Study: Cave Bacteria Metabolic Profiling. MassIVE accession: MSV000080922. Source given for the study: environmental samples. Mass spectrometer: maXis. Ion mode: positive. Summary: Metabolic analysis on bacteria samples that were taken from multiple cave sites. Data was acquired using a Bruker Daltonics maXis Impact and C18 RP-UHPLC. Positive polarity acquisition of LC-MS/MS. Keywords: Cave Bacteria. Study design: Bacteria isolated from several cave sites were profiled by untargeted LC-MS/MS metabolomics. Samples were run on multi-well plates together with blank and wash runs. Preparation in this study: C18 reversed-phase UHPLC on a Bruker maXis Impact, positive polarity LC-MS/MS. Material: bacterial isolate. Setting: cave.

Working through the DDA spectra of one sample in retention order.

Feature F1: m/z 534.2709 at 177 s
> 20 %: m/z 221.1058 [C15H13N2+]	249.1005	278.1270	306.1227 [C13H16N5O4+]	391.2111	419.2071
5–20 %: m/z 86.0966 [C5H12N+]	102.0543 [C4H8NO2+]	110.0728	116.0712 [C5H10NO2+]	120.0816 [C8H10N+]	129.1022 [C6H13N2O+]	136.0779	159.0918 [C10H11N2+]	171.1140 [C8H15N2O2+]	173.0942	173.1303 [C13H17+]	183.1504 [C10H19N2O+]	187.1098	187.1456	197.1314 [C15H17+]	201.1252	203.1039	215.1409	217.1190	219.1107	229.1196	229.1555 [C11H21N2O3+]	241.0830	243.1355	244.1330	250.1075	279.1307	307.1239	420.2097	534.2685 [precursor]
Assignment: Ion C24H36N7O7+, likely [M+H]+ of C24H35N7O7; structure open. Confidence 0.95.

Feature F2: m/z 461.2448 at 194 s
> 20 %: m/z 157.0977 [C7H13N2O2+]	205.1016	229.1557
5–20 %: m/z 86.0963 [C5H12N+]	101.0702 [C4H9N2O+]	104.0525 [C4H10NS+]	110.0711 [C5H8N3+]	113.0700 [C5H9N2O+]	116.0707 [C5H10NO2+]	120.0806 [C8H10N+]	129.1041	136.0764 [C8H10NO+]	158.0991	183.1519	185.1650 [C10H21N2O+]	197.1295 [C10H17N2O2+]	201.1247	206.1046	217.1366 [C10H21N2OS+]	229.1230	230.1585
≤ 5 %: m/z 155.0843 [C12H11+]	263.1398
Assignment: Ion C20H37N4O6S+, likely [M+H]+ of C20H36N4O6S; structure open. Confidence 0.92.
Structure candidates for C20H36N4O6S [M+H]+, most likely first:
0.13 CCC(C)C(NC(=O)C1CCCN1C(=O)C(CCSC)NC(=O)C(N)C(C)O)C(=O)O (in silico)
0.06 CSCCC(NC(=O)C(N)C(C)O)C(=O)N1CCCC1C(=O)NC(CC(C)C)C(=O)O (in silico)
0.81 something else

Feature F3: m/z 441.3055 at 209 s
> 20 %: m/z 229.1548 [C11H21N2O3+]
5–20 %: m/z 86.0960 [C5H12N+]	183.1480 [C10H19N2O+]	185.1648 [C10H21N2O+]	211.1440 [C11H19N2O2+]	230.1580	326.2067 [C16H28N3O4+]
≤ 5 %: m/z 116.0704 [C5H10NO2+]
Assignment: Ion C22H41N4O5+, likely [M+H]+ of C22H40N4O5; structure open. Confidence 0.94.
Structure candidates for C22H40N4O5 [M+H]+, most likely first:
0.04 CCC(C)C(NC(=O)C1CCCN1C(=O)C(NC(=O)C(N)CC(C)C)C(C)C)C(=O)O (in silico)
0.03 CC(C)CC(N)C(=O)NC(C(=O)N1CCCC1C(=O)NC(CC(C)C)C(=O)O)C(C)C (in silico)
0.03 CCC(C)C(N)C(=O)NC(C(=O)N1CCCC1C(=O)NC(C(=O)O)C(C)CC)C(C)C (in silico)
0.90 something else

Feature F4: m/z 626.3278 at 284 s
> 20 %: m/z 183.1488 [C10H19N2O+]	211.1439 [C11H19N2O2+]	273.1339	274.1367	301.1287	326.2052	623.0302	624.0314
5–20 %: m/z 116.0700 [C5H10NO2+]	184.1477	188.0480	205.0763 [C14H9N2+]	206.0549 [C9H8N3O3+]	212.1468	229.1541 [C11H21N2O3+]	254.2160	263.1382 [C14H19N2O3+]	302.1334	311.9464	360.1910	393.9620	398.1818	399.1825	478.9885	540.0148	541.0110	542.0125
≤ 5 %: m/z 141.0602	181.0554	217.0682	230.1606 [C9H20N5O2+]	244.1270	327.2094	395.9807	456.9944	477.9824
Assignment: Ion C31H44N7O7+, likely [M+H]+ of C31H43N7O7; structure open. Confidence 0.92.

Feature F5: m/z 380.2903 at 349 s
> 20 %: m/z 110.0706 [C5H8N3+]	156.0761 [C6H10N3O2+]
5–20 %: m/z 83.0689	93.0432 [C5H5N2+]	95.0592 [C5H7N2+]	157.0824	220.0676	314.2026	380.2873 [precursor]
≤ 5 %: m/z 85.0280 [C4H5O2+]	87.9860	147.0384	163.0805	169.0100	229.0731	261.1578	313.2045	349.2332	362.2824 [C21H36N3O2+ loss of H2O]
Assignment: Ion C21H38N3O3+, likely [M+H]+ of C21H37N3O3; structure open. Confidence 0.94.
Structure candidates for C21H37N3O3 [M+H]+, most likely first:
0.09 3-(1H-imidazol-5-yl)-2-(pentadecanoylamino)propanoic acid, CCCCCCCCCCCCCCC(=O)NC(Cc1cnc[nH]1)C(=O)O (in silico)
0.05 His-C15:0, CCCCCCCCCCCCCCC(=O)NC(Cc1ncc[nH]1)C(=O)O
0.86 something else

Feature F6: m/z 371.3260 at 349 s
> 20 %: m/z 84.0811 [C5H10N+]	129.1021 [C6H13N2O+]	130.0858 [C6H12NO2+]	147.1128 [C6H15N2O2+]	371.3253 [precursor]
5–20 %: m/z 54.0766	83.0852 [C6H11+]	85.1013 [C6H13+]	95.0843 [C7H11+]	99.0796 [C6H11O+]	113.0588 [C6H9O2+]	142.1413	148.1205	155.0040	167.0132	192.0943	197.0871	204.0517	215.0961	218.7557	221.1407	242.1899	261.1064	270.1318	277.2017	284.1651	287.0575	291.2285	301.1623	308.2935 [C20H38NO+ loss of CH5NO2]	313.9261	313.9510	343.1585	348.1593	353.9731
Assignment: Ion formula C21H43N2O3+; adduct and structure open. Confidence 0.90.

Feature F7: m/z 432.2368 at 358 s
> 20 %: m/z 107.0852 [C8H11+]	119.0849 [C9H11+]	135.0794 [C9H11O+]
5–20 %: m/z 89.0595	99.0423 [C5H7O2+]	103.0582	105.0718	111.0430 [C6H7O2+]	120.0880	129.0544 [C6H9O3+]	133.0657 [C9H9O+]	134.0780	136.0829	145.0999 [C11H13+]	159.0868	161.1093	166.0358 [C4H8NO6+]	175.0399 [C10H7O3+]	178.0563	178.1227 [C11H16NO+]	180.0406	190.9828	207.0135	216.0914	216.9513	220.9101	236.0943	249.1109 [C14H17O4+]	250.1092 [C13H16NO4+]	251.2220	259.1475	274.0336	281.1440	325.1343	331.2317	358.1102
Assignment: Ion formula C24H34NO6+; adduct and structure open. Confidence 0.99.

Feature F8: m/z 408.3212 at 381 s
> 20 %: m/z 110.0709 [C5H8N3+]	156.0762 [C6H10N3O2+]	408.3184 [precursor]
5–20 %: m/z 95.0604 [C5H7N2+]	157.0785
≤ 5 %: m/z 346.3206 [C22H40N3+ loss of CH2O3]	362.3177 [C22H40N3O+ loss of CH2O2]
Assignment: Ion C23H42N3O3+, likely [M+H]+ of C23H41N3O3; structure open. Confidence 0.97.
Structure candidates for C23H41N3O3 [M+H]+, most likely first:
0.25 CCCCCCCCCCCCCCCCC(=O)NC(Cc1ncc[nH]1)C(=O)O
0.13 2-(heptadecanoylamino)-3-(1H-imidazol-5-yl)propanoic acid, CCCCCCCCCCCCCCCCC(=O)NC(Cc1cnc[nH]1)C(=O)O (in silico)
0.62 something else

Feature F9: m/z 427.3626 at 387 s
> 20 %: m/z 112.0857 [C5H10N3+]	116.0702 [C5H10NO2+]	158.0919 [C6H12N3O2+]	175.1187 [C6H15N4O2+]	368.3132 [C22H42NO3+ loss of CH5N3]	427.3631 [precursor]
5–20 %: m/z 52.0021	79.0531 [C6H7+]	87.0469	95.0861 [C7H11+]	98.0596 [C5H8NO+]	99.1092	109.0998 [C8H13+]	113.0920	115.0851 [C5H11N2O+]	125.9778	130.0946	133.0969 [C5H13N2O2+]	143.0836 [C11H11+]	161.0232 [C9H5O3+]	172.1001	175.0795	181.9955	208.9657	246.1594	251.1686	256.2692	265.1497	268.0644	281.1752	311.1831	324.3190	352.1951	367.3260	369.3195	410.3351 [C23H44N3O3+ loss of NH3]
Assignment: Ion C23H47N4O3+, likely [M+H]+ of C23H46N4O3; structure open. Confidence 0.94.
Structure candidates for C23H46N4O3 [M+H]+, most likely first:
0.12 CCCCCCCCCCCCCCCCC(=O)NC(CCCNC(=N)N)C(=O)O (in silico)
0.88 something else

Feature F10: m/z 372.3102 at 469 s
> 20 %: m/z 102.0539 [C4H8NO2+]	104.0514	120.0649 [C4H10NO3+]	133.0312	150.0597
5–20 %: m/z 90.9757	93.0656	95.0844 [C7H11+]	96.0890	103.0577	105.0514	109.1024 [C8H13+]	116.9705	123.1212	128.1086 [C7H14NO+]	134.0366	143.0855 [C11H11+]	154.9471	157.0998 [C12H13+]	157.9831	185.0628	208.9399	231.8679	233.0408	245.9194	250.2521 [C17H32N+]	271.1587	326.2213	326.2696 [C19H36NO3+ loss of C2H6O]	326.3326	326.3937	327.2711	336.1401	354.2986 [C21H40NO3+ loss of H2O]	354.3734	370.3043
Assignment: Ion formula C21H42NO4+; adduct and structure open. Confidence 0.93.

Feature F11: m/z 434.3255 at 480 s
> 20 %: m/z 123.0428 [C7H7O2+]	136.0753 [C8H10NO+]	165.0545 [C9H9O3+]	182.0815 [C9H12NO3+]
5–20 %: m/z 91.0523 [C7H7+]	95.0846 [C7H11+]	109.0983	119.0487 [C8H7O+]	124.0450	137.0768	147.0448 [C9H7O2+]	184.8845
≤ 5 %: m/z 166.0555
Assignment: Level 3: C26H43NO4 | [M+H]+ | CCCCCCCCCCCCCCCCC(=O)NC(Cc1ccc(O)cc1)C(=O)O or isomer Chain, branch and double-bond positions are not determined.

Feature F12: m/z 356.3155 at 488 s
> 20 %: m/z 86.0958 [C5H12N+]	132.1017 [C6H14NO2+]
5–20 %: m/z 80.9360	81.0758	83.0853 [C6H11+]	85.0968	87.0990	93.0734	95.0882	96.0891	97.0991 [C7H13+]	109.1000 [C8H13+]	117.9538	121.1042	133.1050	153.0897 [C9H13O2+]	155.0191	165.0539	177.1294	177.9505	226.2066	230.1340	241.0809	243.0509	254.2243	297.9499	302.2059	331.1191	354.4064
≤ 5 %: m/z 100.0874	146.0594	157.0305	173.9637	200.8568	256.1836	332.8105
Assignment: Ion C21H42NO3+, likely [M+H]+ of C21H41NO3; structure open. Confidence 0.92.
Structure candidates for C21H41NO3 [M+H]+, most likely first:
0.10 3-methyl-2-(pentadecanoylamino)pentanoic acid, CCCCCCCCCCCCCCC(=O)NC(C(=O)O)C(C)CC
0.04 4-methyl-2-(pentadecanoylamino)pentanoic acid, CCCCCCCCCCCCCCC(=O)NC(CC(C)C)C(=O)O (in silico)
0.86 something else

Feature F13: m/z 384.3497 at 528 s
> 20 %: m/z 86.0965 [C5H12N+]	132.1023 [C6H14NO2+]
5–20 %: m/z 95.0850 [C7H11+]	97.1000 [C7H13+]	109.1016 [C8H13+]	133.1070
Assignment: Ion C23H46NO3+, likely [M+H]+ of C23H45NO3; structure open. Class: Carboxylic acids and derivatives. Confidence 0.98.
